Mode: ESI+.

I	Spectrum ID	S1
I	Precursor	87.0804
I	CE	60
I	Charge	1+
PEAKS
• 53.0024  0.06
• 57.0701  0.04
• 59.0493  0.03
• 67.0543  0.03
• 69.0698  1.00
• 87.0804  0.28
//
Likely formula C5H10O ([M+H]+, ion C5H11O+). Observed at 3.3 min.
Peaks: 57.0701 C4H9+ (loss of CH2O); 69.0698 C5H9+ (loss of H2O); 87.0804 precursor
Ranked candidates for C5H10O [M+H]+: 25% Cyclopentanol, OC1CCCC1; 5% 2-Methyltetrahydrofuran, CC1CCCO1; 4% Isoprenol, C=C(C)CCO; 3% Tetrahydropyran, C1CCOCC1; 63% something else

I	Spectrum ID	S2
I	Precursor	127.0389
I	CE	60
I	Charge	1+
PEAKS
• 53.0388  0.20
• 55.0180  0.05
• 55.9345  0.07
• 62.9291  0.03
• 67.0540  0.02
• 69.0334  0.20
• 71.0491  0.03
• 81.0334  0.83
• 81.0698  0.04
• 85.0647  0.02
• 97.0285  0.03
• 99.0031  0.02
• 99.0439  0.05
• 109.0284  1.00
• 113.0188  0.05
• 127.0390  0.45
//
The ion is C6H7O3+. Observed at 3.3 min.
Peaks: 53.0388 C4H5+ (loss of C2H2O3); 55.0180 C3H3O+ (loss of C3H4O2); 69.0334 C4H5O+ (loss of C2H2O2); 81.0334 C5H5O+ (loss of CH2O2); 99.0439 C5H7O2+ (loss of CO); 109.0284 C6H5O2+ (loss of H2O); 127.0390 precursor

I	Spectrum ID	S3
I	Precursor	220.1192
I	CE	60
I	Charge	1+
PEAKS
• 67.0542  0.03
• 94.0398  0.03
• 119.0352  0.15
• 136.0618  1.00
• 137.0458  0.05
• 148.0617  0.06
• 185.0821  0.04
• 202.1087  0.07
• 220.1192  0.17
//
[M+H]+ of Zeatin (C10H13N5O); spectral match. CC(=CCNc1ncnc2nc[nH]c12)CO Ambiguous: Nc1ncnc2c1ncn2C1CCC(O)C1 fits too. Observed at 3.3 min.
Peaks: 67.0542 C5H7+; 94.0398 C4H4N3+; 119.0352 C5H3N4+; 136.0618 C5H6N5+ (loss of C5H8O); 137.0458 C5H5N4O+ (loss of C5H9N); 148.0617 C6H6N5+ (loss of C4H8O); 185.0821 C10H9N4+ (loss of H2O + NH3); 202.1087 C10H12N5+ (loss of H2O); 220.1192 precursor

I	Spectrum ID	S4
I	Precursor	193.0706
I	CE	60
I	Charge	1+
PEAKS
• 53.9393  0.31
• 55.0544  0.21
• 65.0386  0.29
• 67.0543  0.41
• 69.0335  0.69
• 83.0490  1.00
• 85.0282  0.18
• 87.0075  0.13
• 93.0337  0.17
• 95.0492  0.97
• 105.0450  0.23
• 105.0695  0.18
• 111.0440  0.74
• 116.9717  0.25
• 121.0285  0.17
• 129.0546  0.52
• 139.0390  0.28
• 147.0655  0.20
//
Formula C7H12O6, ion [M+H]+. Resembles Quinic acid (O=C(O)C1(O)CC(O)C(O)C(O)C1) but not peak for peak; possibly an isomer. Observed at 3.3 min.
Peaks: 55.0544 C4H7+; 65.0386 C5H5+; 67.0543 C5H7+; 69.0335 C4H5O+; 83.0490 C5H7O+; 85.0282 C4H5O2+; 87.0075 C3H3O3+; 93.0337 C6H5O+; 95.0492 C6H7O+ (loss of CH6O5); 111.0440 C6H7O2+ (loss of CH6O4); 121.0285 C7H5O2+ (loss of H8O4); 129.0546 C6H9O3+ (loss of CH2O2 + H2O); 139.0390 C7H7O3+ (loss of 3 H2O); 147.0655 C6H11O4+ (loss of CH2O2)

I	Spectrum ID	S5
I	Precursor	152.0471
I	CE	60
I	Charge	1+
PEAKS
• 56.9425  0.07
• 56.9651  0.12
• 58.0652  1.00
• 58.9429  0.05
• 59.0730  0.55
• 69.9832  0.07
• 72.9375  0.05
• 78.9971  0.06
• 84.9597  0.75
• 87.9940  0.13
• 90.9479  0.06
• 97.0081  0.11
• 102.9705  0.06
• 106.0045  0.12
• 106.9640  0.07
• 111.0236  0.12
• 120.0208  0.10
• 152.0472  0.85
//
The ion is C6H11KNO+. Another ion of the same compound would help confirm this. Observed at 3.4 min.
Peaks: 58.0652 C3H8N+ (loss of C3H3KO); 106.0045 C4H5KN+ (loss of C2H6O); 120.0208 C5H7KN+ (loss of CH4O); 152.0472 precursor

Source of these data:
Acquired on: Thermo Q Exactive Orbitrap
Study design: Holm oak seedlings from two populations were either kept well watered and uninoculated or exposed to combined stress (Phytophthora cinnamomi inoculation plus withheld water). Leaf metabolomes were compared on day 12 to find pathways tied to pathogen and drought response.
Material: cytokinins mix
Run type: standard
Method: positive mode
Sample: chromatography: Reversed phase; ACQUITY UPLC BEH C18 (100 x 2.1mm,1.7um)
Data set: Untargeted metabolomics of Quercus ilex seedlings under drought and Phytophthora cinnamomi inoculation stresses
